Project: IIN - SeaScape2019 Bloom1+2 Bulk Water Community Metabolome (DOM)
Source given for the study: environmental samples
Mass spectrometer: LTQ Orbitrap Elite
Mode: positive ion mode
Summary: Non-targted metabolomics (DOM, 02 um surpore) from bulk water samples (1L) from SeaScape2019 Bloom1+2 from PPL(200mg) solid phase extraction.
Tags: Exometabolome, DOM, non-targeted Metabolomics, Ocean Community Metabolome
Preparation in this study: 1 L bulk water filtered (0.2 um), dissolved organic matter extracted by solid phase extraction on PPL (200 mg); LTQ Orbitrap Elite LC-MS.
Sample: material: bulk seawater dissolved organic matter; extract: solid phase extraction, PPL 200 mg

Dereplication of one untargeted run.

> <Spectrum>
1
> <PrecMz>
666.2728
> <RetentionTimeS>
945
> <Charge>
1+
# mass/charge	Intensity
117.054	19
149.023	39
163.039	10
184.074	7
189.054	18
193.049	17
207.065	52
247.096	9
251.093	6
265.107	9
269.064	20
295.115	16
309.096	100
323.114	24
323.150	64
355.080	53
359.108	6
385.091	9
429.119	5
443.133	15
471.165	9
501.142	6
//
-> Ion formula C32H44NO14+; adduct and structure open.
Peaks: 117.054 = C5H9O3+; 149.023 = C8H5O3+; 163.039 = C9H7O3+; 184.074 = C12H10NO+; 189.054 = C11H9O3+; 193.049 = C10H9O4+; 207.065 = C11H11O4+; 247.096 = C14H15O4+; 265.107 = C14H17O5+; 269.064 = C12H13O7+; 309.096 = C15H17O7+; 323.114 = C19H17NO4+•; 323.150 = C20H21NO3+•; 355.080 = C19H15O7+; 385.091 = C20H17O8+; 443.133 = C23H23O9+; 471.165 = C25H27O9+

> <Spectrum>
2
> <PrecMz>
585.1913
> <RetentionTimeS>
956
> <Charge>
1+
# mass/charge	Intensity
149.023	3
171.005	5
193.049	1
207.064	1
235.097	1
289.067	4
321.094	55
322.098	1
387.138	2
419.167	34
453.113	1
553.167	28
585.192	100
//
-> Likely formula C28H34O12 ([M+Na]+, ion C28H34NaO12+).
Peaks: 149.023 = C8H5O3+; 289.067 = C13H14NaO6+; 321.094 = C14H18NaO7+; 419.167 = C20H28NaO8+; 553.167 = C27H30NaO11+; 585.192 = C28H34NaO12+ (precursor)

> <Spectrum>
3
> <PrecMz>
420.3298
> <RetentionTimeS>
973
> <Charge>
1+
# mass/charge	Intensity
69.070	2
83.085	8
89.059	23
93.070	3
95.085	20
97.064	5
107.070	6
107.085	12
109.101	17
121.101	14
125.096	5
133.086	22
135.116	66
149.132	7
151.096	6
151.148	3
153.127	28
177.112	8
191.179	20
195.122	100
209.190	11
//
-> Likely formula C22H42O6 ([M+NH4]+, ion C22H46NO6+).
Peaks: 83.085 = C6H11+; 95.085 = C7H11+; 97.064 = C6H9O+; 107.070 = C4H11O3+; 107.085 = C8H11+; 109.101 = C8H13+; 121.101 = C9H13+; 125.096 = C8H13O+; 135.116 = C10H15+; 149.132 = C11H17+; 151.096 = C6H15O4+; 153.127 = C10H17O+; 191.179 = C14H23+; 195.122 = C8H19O5+; 209.190 = C14H25O+

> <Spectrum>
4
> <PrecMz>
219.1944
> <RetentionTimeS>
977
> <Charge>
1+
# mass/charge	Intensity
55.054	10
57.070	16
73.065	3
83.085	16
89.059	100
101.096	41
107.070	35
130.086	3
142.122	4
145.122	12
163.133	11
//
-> Ion formula C12H27O3+; adduct and structure open.
Peaks: 55.054 = C4H7+; 57.070 = C4H9+; 83.085 = C6H11+; 101.096 = C6H13O+; 107.070 = C4H11O3+; 145.122 = C8H17O2+; 163.133 = C8H19O3+

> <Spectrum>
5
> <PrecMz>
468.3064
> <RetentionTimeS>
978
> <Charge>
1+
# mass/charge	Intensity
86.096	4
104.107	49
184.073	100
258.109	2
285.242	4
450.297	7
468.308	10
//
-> [M+H]+ of LPC 14:0, C22H46NO7P (rule-based lipid annotation).
Peaks: 104.107 = C5H14NO+; 184.073 = C5H15NO4P+; 285.242 = C17H33O3+; 450.297 = C22H45NO6P+; 468.308 = C22H47NO7P+ (precursor)

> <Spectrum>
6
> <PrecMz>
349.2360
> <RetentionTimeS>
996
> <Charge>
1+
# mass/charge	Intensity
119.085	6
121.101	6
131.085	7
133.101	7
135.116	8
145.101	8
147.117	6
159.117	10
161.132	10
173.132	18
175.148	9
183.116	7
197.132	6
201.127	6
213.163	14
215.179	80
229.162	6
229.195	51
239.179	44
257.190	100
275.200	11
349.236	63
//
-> Ion formula C21H33O4+; adduct and structure open.
Peaks: 119.085 = C9H11+; 121.101 = C9H13+; 131.085 = C10H11+; 133.101 = C10H13+; 135.116 = C10H15+; 145.101 = C11H13+; 147.117 = C11H15+; 159.117 = C12H15+; 161.132 = C12H17+; 173.132 = C13H17+; 175.148 = C13H19+; 183.116 = C14H15+; 201.127 = C14H17O+; 213.163 = C16H21+; 215.179 = C16H23+; 229.195 = C17H25+; 239.179 = C18H23+; 257.190 = C18H25O+; 275.200 = C18H27O2+; 349.236 = C21H33O4+ (precursor)

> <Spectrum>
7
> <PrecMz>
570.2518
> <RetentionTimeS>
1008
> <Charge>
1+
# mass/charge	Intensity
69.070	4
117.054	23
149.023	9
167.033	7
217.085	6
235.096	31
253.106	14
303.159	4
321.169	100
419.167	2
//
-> Likely formula C27H36O12 ([M+NH4]+, ion C27H40NO12+).
Peaks: 69.070 = C5H9+; 117.054 = C5H9O3+; 149.023 = C8H5O3+; 167.033 = C8H7O4+; 217.085 = C13H13O3+; 235.096 = C13H15O4+; 253.106 = C13H17O5+; 321.169 = C18H25O5+

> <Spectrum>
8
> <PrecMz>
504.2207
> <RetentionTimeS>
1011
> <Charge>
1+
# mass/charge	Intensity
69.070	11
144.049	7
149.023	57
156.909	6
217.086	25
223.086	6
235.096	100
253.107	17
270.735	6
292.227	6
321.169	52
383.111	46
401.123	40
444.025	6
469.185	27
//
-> Likely formula C26H30O9 ([M+NH4]+, ion C26H34NO9+).
Peaks: 69.070 = C5H9+; 149.023 = C8H5O3+; 217.086 = C13H13O3+; 235.096 = C13H15O4+; 292.227 = C18H30NO2+; 321.169 = C18H25O5+; 401.123 = C21H21O8+; 469.185 = C26H29O8+

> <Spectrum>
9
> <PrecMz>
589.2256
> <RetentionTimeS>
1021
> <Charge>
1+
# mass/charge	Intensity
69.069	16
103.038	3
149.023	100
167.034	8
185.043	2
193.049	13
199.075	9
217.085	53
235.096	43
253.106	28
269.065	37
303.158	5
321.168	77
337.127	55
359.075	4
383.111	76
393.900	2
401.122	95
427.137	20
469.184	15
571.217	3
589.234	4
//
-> Ion formula probably C30H37O12+.
Peaks: 69.069 = C5H9+; 149.023 = C8H5O3+; 167.034 = C8H7O4+; 193.049 = C10H9O4+; 199.075 = C13H11O2+; 217.085 = C13H13O3+; 235.096 = C13H15O4+; 253.106 = C13H17O5+; 269.065 = C12H13O7+; 303.158 = C18H23O4+; 321.168 = C18H25O5+; 337.127 = C17H21O7+; 359.075 = C18H15O8+; 383.111 = C21H19O7+; 401.122 = C21H21O8+; 427.137 = C23H23O8+; 469.184 = C26H29O8+

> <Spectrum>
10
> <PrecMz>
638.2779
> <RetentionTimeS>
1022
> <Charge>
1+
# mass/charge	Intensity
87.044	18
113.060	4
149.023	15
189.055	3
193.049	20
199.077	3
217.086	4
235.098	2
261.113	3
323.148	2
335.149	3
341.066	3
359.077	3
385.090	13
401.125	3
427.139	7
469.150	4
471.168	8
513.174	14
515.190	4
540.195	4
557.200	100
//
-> Unknown.

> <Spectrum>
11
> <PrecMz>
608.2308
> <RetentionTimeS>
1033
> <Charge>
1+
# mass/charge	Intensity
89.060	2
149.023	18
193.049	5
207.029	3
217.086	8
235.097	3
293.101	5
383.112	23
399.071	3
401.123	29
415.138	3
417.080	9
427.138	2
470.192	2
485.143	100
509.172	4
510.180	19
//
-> No confident match or formula.

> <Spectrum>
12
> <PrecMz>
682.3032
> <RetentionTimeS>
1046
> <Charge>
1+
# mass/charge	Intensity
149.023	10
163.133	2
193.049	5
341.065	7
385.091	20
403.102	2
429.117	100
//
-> Unassigned.

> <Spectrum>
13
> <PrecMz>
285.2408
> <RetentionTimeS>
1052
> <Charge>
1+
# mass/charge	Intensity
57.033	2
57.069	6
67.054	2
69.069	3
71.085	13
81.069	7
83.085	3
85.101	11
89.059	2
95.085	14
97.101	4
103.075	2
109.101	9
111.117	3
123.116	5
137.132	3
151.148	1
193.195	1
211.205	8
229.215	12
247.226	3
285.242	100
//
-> MG 14:0, C17H34O4, [M+H-H2O]+ (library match). Branching and the place of the chain on the backbone are not determined.
Peaks: 57.033 = C3H5O+; 57.069 = C4H9+; 67.054 = C5H7+; 69.069 = C5H9+; 71.085 = C5H11+; 81.069 = C6H9+; 83.085 = C6H11+; 85.101 = C6H13+; 95.085 = C7H11+; 97.101 = C7H13+; 103.075 = C5H11O2+; 109.101 = C8H13+; 111.117 = C8H15+; 123.116 = C9H15+; 137.132 = C10H17+; 193.195 = C14H25+; 211.205 = C14H27O+; 229.215 = C14H29O2+; 285.242 = C17H33O3+ (precursor)

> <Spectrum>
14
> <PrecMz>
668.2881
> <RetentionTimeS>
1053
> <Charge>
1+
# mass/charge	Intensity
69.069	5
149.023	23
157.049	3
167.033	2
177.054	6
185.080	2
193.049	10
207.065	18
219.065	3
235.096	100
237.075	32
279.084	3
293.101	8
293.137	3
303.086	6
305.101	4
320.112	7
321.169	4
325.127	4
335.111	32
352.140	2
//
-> Likely formula C32H42O14 ([M+NH4]+, ion C32H46NO14+).
Peaks: 69.069 = C5H9+; 149.023 = C8H5O3+; 177.054 = C10H9O3+; 193.049 = C10H9O4+; 207.065 = C11H11O4+; 235.096 = C13H15O4+; 237.075 = C12H13O5+; 293.101 = C15H17O6+; 303.086 = C16H15O6+; 305.101 = C16H17O6+; 320.112 = C16H18NO6+; 321.169 = C18H25O5+; 325.127 = C16H21O7+; 335.111 = C17H19O7+

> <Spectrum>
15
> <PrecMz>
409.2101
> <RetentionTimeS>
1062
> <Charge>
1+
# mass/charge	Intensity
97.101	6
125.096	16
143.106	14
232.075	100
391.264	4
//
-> Likely formula C24H25NO4 ([M+NH4]+, ion C24H29N2O4+). Class: Benzene and substituted derivatives.
Peaks: 97.101 = C7H13+; 125.096 = C8H13O+; 143.106 = C8H15O2+; 232.075 = C16H10NO+

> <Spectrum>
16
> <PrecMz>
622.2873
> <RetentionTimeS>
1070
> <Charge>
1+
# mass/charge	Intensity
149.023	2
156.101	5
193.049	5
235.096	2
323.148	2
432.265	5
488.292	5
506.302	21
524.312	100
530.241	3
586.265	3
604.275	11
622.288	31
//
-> Formula C36H42F2NO4P ([M+H]+), rings plus double bonds: 16. No structure assigned.
Peaks: 524.312 = C36H40F2N+; 604.275 = C36H41F2NO3P+; 622.288 = C36H43F2NO4P+ (precursor)

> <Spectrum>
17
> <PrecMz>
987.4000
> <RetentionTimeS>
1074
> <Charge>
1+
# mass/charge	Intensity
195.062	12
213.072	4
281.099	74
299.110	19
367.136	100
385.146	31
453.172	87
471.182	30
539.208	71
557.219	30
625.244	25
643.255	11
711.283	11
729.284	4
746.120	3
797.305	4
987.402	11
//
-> Likely formula C44H68O23 ([M+Na]+, ion C44H68NaO23+). Class: Carboxylic acids and derivatives.
Peaks: 195.062 = C8H12NaO4+; 281.099 = C12H18NaO6+; 299.110 = C12H20NaO7+; 367.136 = C16H24NaO8+; 385.146 = C16H26NaO9+; 453.172 = C20H30NaO10+; 471.182 = C20H32NaO11+; 557.219 = C24H38NaO13+; 625.244 = C28H42NaO14+; 643.255 = C28H44NaO15+; 987.402 = C44H68NaO23+ (precursor)
Candidates for C44H68O23 [M+Na]+, with the chance of each: CC(O)CC(=O)OC(C)CC(=O)OC(C)CC(=O)OC(C)CC(=O)OC(C)CC(=O)OC(C)CC(=O)OC(C)CC(=O)OC(C)CC(=O)OC(C)CC(=O)OC(C)CC(=O)OC(C)CC(=O)O (in silico) (22%); other (78%)

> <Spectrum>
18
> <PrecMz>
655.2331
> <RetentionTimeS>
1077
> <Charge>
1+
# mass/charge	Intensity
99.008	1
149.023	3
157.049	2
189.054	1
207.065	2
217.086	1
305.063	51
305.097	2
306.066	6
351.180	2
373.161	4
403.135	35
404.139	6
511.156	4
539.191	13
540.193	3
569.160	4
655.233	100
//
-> Likely formula C32H40O13 ([M+Na]+, ion C32H40NaO13+).
Peaks: 149.023 = C8H5O3+; 207.065 = C11H11O4+; 305.063 = C13H14NaO7+; 351.180 = C19H27O6+; 373.161 = C19H26NaO6+; 403.135 = C19H24NaO8+; 511.156 = C25H28NaO10+; 539.191 = C29H31O10+; 569.160 = C27H30NaO12+; 655.233 = C32H40NaO13+ (precursor)

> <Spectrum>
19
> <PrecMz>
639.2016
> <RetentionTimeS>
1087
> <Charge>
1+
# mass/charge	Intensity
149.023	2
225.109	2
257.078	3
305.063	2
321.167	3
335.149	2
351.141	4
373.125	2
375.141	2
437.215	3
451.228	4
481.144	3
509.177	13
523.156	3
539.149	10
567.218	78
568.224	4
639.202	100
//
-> Likely formula C31H36O13 ([M+Na]+, ion C31H36NaO13+).
Peaks: 351.141 = C16H24NaO7+; 509.177 = C26H30NaO9+; 523.156 = C26H28NaO10+; 539.149 = C26H28NaO11+; 567.218 = C29H36NaO10+; 639.202 = C31H36NaO13+ (precursor)

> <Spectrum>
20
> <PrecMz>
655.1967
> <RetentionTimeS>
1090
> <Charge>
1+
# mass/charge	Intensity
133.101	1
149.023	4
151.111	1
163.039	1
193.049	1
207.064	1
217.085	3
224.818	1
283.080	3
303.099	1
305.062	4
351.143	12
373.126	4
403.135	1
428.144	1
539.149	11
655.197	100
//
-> Likely formula C31H36O14 ([M+Na]+, ion C31H36NaO14+).
Peaks: 133.101 = C10H13+; 149.023 = C8H5O3+; 151.111 = C10H15O+; 163.039 = C9H7O3+; 193.049 = C10H9O4+; 207.064 = C11H11O4+; 217.085 = C13H13O3+; 283.080 = C13H15O7+; 305.062 = C13H14NaO7+; 351.143 = C18H23O7+; 373.126 = C18H22NaO7+; 403.135 = C19H24NaO8+; 539.149 = C26H28NaO11+; 655.197 = C31H36NaO14+ (precursor)

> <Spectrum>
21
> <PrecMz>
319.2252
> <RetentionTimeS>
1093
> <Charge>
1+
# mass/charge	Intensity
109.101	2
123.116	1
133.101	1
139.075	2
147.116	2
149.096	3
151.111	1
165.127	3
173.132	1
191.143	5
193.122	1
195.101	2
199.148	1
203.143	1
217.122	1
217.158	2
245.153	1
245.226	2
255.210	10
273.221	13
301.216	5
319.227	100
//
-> Likely formula C20H30O3 ([M+H]+, ion C20H31O3+). Class: Prenol lipids.
Peaks: 109.101 = C8H13+; 123.116 = C9H15+; 133.101 = C10H13+; 139.075 = C8H11O2+; 147.116 = C11H15+; 149.096 = C10H13O+; 151.111 = C10H15O+; 165.127 = C11H17O+; 173.132 = C13H17+; 191.143 = C13H19O+; 193.122 = C12H17O2+; 195.101 = C11H15O3+; 199.148 = C15H19+; 203.143 = C14H19O+; 217.122 = C14H17O2+; 217.158 = C15H21O+; 245.153 = C16H21O2+; 245.226 = C18H29+; 255.210 = C19H27+; 273.221 = C19H29O+; 301.216 = C20H29O2+; 319.227 = C20H31O3+ (precursor)

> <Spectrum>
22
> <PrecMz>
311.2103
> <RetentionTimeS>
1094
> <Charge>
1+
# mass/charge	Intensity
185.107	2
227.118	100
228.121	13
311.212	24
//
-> Ion formula C20H27N2O+; adduct and structure open. Class: Organonitrogen compounds.
Peaks: 227.118 = C14H15N2O+; 311.212 = C20H27N2O+ (precursor)

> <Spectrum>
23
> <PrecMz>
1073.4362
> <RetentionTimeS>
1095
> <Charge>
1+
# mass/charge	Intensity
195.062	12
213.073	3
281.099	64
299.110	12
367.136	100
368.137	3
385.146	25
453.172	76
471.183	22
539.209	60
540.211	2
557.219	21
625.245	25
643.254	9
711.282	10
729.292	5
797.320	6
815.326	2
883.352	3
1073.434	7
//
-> Likely formula C48H74O25 ([M+Na]+, ion C48H74NaO25+). Class: Carboxylic acids and derivatives.
Peaks: 195.062 = C8H12NaO4+; 281.099 = C12H18NaO6+; 299.110 = C12H20NaO7+; 367.136 = C16H24NaO8+; 385.146 = C16H26NaO9+; 453.172 = C20H30NaO10+; 471.183 = C20H32NaO11+; 643.254 = C28H44NaO15+; 1073.434 = C48H74NaO25+ (precursor)
Candidates for C48H74O25 [M+Na]+, with the chance of each: CC(O)CC(=O)OC(C)CC(=O)OC(C)CC(=O)OC(C)CC(=O)OC(C)CC(=O)OC(C)CC(=O)OC(C)CC(=O)OC(C)CC(=O)OC(C)CC(=O)OC(C)CC(=O)OC(C)CC(=O)OC(C)CC(=O)O (in silico) (22%); other (78%)

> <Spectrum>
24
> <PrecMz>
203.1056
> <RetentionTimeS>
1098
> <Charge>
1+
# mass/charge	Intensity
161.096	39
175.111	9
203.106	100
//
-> Ion formula C13H15O2+; adduct and structure open.
Peaks: 161.096 = C11H13O+; 175.111 = C12H15O+; 203.106 = C13H15O2+ (precursor)

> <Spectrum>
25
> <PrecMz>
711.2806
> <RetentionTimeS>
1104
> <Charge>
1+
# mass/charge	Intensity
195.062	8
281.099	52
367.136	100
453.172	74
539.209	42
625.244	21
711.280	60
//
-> Ion formula C32H48NaO16+; adduct and structure open.
Peaks: 195.062 = C8H12NaO4+; 281.099 = C12H18NaO6+; 367.136 = C16H24NaO8+; 453.172 = C20H30NaO10+; 625.244 = C28H42NaO14+; 711.280 = C32H48NaO16+ (precursor)
